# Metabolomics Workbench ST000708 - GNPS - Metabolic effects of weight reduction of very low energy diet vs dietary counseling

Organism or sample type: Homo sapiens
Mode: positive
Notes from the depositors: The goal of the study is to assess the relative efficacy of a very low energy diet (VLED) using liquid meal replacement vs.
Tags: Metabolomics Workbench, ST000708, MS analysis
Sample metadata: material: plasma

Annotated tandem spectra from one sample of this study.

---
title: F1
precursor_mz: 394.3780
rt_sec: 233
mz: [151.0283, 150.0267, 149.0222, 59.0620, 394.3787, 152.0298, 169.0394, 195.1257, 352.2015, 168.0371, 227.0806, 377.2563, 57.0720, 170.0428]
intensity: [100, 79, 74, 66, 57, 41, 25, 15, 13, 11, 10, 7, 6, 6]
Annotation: Unassigned.

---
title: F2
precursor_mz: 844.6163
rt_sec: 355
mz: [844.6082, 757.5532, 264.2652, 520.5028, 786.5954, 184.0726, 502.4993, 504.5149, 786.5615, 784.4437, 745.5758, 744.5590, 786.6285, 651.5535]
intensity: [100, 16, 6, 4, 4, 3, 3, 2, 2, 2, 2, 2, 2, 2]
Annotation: Unassigned.

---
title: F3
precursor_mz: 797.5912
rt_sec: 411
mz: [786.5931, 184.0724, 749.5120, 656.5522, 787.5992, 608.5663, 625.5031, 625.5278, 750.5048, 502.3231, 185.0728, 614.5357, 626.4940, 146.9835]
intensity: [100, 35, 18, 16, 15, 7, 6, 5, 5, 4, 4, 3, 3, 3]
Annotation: No confident match or formula.
